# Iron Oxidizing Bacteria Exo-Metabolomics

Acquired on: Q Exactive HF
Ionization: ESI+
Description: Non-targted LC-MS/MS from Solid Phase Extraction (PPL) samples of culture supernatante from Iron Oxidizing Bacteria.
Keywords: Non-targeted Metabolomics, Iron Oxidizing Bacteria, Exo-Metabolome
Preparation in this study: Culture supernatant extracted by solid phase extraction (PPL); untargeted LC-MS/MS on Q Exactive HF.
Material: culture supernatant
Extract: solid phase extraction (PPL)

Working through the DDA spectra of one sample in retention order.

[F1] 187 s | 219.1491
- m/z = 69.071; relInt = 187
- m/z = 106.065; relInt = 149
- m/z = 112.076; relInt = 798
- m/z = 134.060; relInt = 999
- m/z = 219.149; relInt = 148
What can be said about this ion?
Ion C13H19N2O+, likely [M+H]+ of C13H18N2O; structure open. Confidence 0.96.
Possible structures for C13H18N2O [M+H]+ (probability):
  N-methyl-N-phenylpiperidine-1-carboxamide, CN(C(=O)N1CCCCC1)c1ccccc1, p=0.17
  not listed, p=0.83
Assigned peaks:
  69.071 C5H9+
  106.065 C7H8N+
  112.076 C6H10NO+
  134.060 C8H8NO+ (loss of C5H11N)
  219.149 C13H19N2O+ (precursor)

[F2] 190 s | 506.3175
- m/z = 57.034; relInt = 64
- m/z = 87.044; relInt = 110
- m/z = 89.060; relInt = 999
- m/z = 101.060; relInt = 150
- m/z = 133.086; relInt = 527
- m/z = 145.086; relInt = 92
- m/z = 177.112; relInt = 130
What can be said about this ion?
Ion C21H48NO12+, likely [M+NH4]+ of C21H44O12; structure open. Confidence 0.98.
Possible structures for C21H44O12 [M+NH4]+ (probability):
  OCCOCCOCCOCCOCCOCC(O)COCCOCCOCCOCCO (in silico), p=0.06
  OCCOCCOCCOCCOCCOCCOCC(O)COCCOCCOCCO (in silico), p=0.06
  not listed, p=0.88
Assigned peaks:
  57.034 C3H5O+
  87.044 C4H7O2+
  89.060 C4H9O2+
  101.060 C5H9O2+
  133.086 C6H13O3+
  145.086 C7H13O3+
  177.112 C8H17O4+

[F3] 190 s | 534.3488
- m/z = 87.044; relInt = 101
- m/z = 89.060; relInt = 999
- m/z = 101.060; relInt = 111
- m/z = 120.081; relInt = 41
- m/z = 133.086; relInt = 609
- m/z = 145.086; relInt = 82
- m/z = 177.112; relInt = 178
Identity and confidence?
Ion C23H52NO12+, likely [M+NH4]+ of C23H48O12; structure open. Confidence 0.95.
Possible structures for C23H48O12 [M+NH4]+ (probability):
  COCCOCCOCCOCCOCCOCCOCCOCCOCCOCCOCCO, p=0.17
  CC(O)COCCOCCOCCOCCOCCOCCOCCOCCOCCOCCO, p=0.08
  not listed, p=0.75
Assigned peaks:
  87.044 C4H7O2+
  89.060 C4H9O2+
  101.060 C5H9O2+
  133.086 C6H13O3+
  145.086 C7H13O3+
  177.112 C8H17O4+

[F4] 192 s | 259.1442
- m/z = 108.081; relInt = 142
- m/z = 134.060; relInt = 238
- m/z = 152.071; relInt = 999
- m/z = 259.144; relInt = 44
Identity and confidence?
Ion C15H19N2O2+, likely [M+H]+ of C15H18N2O2; structure open. Confidence 0.98.
Assigned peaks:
  108.081 C7H10N+
  134.060 C8H8NO+
  152.071 C8H10NO2+
  259.144 C15H19N2O2+ (precursor)

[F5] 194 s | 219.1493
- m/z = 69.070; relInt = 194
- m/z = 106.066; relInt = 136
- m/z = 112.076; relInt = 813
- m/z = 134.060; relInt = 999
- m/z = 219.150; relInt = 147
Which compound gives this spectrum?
Ion C13H19N2O+, likely [M+H]+ of C13H18N2O; structure open. Confidence 0.96.
Possible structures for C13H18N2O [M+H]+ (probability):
  N-methyl-N-phenylpiperidine-1-carboxamide, CN(C(=O)N1CCCCC1)c1ccccc1, p=0.17
  not listed, p=0.83
Assigned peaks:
  69.070 C5H9+
  106.066 C7H8N+
  112.076 C6H10NO+
  134.060 C8H8NO+ (loss of C5H11N)
  219.150 C13H19N2O+ (precursor)

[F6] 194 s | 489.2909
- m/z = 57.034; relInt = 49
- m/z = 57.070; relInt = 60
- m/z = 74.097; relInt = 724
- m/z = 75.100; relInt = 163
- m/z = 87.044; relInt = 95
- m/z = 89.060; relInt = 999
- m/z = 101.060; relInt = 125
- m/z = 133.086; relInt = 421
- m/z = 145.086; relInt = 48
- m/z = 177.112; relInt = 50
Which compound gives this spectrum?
Ion C21H45O12+, likely [M+H]+ of C21H44O12; structure open. Confidence 0.92.
Possible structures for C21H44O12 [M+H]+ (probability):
  OCCOCCOCCOCCOCCOCCOCC(O)COCCOCCOCCO (in silico), p=0.06
  OCCOCCOCCOCCOCCOCC(O)COCCOCCOCCOCCO (in silico), p=0.04
  not listed, p=0.90
Assigned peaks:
  57.034 C3H5O+
  57.070 C4H9+
  87.044 C4H7O2+
  89.060 C4H9O2+
  101.060 C5H9O2+
  133.086 C6H13O3+
  145.086 C7H13O3+
  177.112 C8H17O4+

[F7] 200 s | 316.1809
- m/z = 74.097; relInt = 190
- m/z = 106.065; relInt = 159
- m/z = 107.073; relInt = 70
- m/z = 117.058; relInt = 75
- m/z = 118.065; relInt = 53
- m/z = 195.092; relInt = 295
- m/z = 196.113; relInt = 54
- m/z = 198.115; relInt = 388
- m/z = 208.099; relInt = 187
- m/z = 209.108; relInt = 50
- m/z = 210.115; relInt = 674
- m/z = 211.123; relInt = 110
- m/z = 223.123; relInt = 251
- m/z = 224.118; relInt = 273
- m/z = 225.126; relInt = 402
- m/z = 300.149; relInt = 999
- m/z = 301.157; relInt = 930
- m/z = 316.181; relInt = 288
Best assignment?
Best ion formula, uncertain: C21H22N3+. Confidence 0.77.
Possible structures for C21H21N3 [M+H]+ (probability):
  CC1=CC(=C(c2ccc(N)cc2)c2ccc(N)c(C)c2)C=CC1=N, p=0.27
  CN=C1C=CC(=C(c2ccc(N)cc2)c2ccc(NC)cc2)C=C1, p=0.04
  not listed, p=0.69
Assigned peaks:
  74.097 C4H12N+
  106.065 C7H8N+
  118.065 C8H8N+
  195.092 C13H11N2+
  196.113 C14H14N+
  198.115 C13H14N2+•
  208.099 C14H12N2+•
  209.108 C14H13N2+
  210.115 C14H14N2+•
  211.123 C14H15N2+
  223.123 C15H15N2+ (loss of C6H7N)
  224.118 C14H14N3+ (loss of C7H8)
  225.126 C14H15N3+•
  300.149 C20H18N3+ (loss of CH4)
  301.157 C20H19N3+•
  316.181 C21H22N3+ (precursor)

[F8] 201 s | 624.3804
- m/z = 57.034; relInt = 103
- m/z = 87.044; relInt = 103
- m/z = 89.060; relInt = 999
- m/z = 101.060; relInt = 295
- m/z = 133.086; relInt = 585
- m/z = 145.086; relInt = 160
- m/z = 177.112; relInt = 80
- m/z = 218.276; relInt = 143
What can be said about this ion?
Ion C26H58NO15+, likely [M+NH4]+ of C26H54O15; structure open. Confidence 0.94.
Assigned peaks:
  57.034 C3H5O+
  87.044 C4H7O2+
  89.060 C4H9O2+
  101.060 C5H9O2+
  133.086 C6H13O3+
  145.086 C7H13O3+
  177.112 C8H17O4+

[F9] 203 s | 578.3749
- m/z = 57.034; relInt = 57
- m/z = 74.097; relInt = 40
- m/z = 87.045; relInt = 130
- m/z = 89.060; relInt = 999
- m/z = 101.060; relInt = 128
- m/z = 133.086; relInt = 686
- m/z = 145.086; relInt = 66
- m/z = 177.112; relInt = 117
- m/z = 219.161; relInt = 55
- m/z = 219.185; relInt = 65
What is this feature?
Ion C25H56NO13+, likely [M+NH4]+ of C25H52O13; structure open. Class: Organooxygen compounds. Confidence 0.96.
Possible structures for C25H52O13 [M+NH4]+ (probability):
  COCCOCCOCCOCCOCCOCCOCCOCCOCCOCCOCCOCCO, p=0.30
  CC(O)COCCOCCOCCOCCOCCOCCOCCOCCOCCOCCOCCO, p=0.13
  OCCCOCCOCCOCCOCCOCCOCCOCCOCCOCCOCCOCCO (in silico), p=0.04
  not listed, p=0.53
Assigned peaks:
  57.034 C3H5O+
  87.045 C4H7O2+
  89.060 C4H9O2+
  101.060 C5H9O2+
  133.086 C6H13O3+
  145.086 C7H13O3+
  177.112 C8H17O4+

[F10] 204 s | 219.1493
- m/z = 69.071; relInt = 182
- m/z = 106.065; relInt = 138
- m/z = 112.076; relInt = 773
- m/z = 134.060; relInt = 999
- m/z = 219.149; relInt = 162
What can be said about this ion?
Ion C13H19N2O+, likely [M+H]+ of C13H18N2O; structure open. Confidence 0.96.
Possible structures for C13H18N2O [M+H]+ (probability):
  N-methyl-N-phenylpiperidine-1-carboxamide, CN(C(=O)N1CCCCC1)c1ccccc1, p=0.17
  not listed, p=0.83
Assigned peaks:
  69.071 C5H9+
  106.065 C7H8N+
  112.076 C6H10NO+
  134.060 C8H8NO+ (loss of C5H11N)
  219.149 C13H19N2O+ (precursor)

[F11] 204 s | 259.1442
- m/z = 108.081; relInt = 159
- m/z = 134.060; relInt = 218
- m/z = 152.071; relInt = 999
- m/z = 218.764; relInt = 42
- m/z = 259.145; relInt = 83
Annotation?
Ion C15H19N2O2+, likely [M+H]+ of C15H18N2O2; structure open. Confidence 0.98.
Assigned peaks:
  108.081 C7H10N+
  134.060 C8H8NO+
  152.071 C8H10NO2+
  259.145 C15H19N2O2+ (precursor)

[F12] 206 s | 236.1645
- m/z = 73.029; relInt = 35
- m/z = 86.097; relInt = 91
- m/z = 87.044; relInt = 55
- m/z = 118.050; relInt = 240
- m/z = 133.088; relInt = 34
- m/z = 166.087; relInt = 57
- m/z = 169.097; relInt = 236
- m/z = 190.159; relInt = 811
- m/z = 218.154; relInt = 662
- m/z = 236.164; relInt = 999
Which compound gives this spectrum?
Ion C14H22NO2+, likely [M+H]+ of C14H21NO2; structure open. Class: Pyridines and derivatives. Confidence 0.94.
Assigned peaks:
  73.029 C3H5O2+
  86.097 C5H12N+
  87.044 C4H7O2+
  166.087 C9H12NO2+ (loss of C5H10)
  190.159 C13H20N+ (loss of CH2O2)
  218.154 C14H20NO+ (loss of H2O)
  236.164 C14H22NO2+ (precursor)
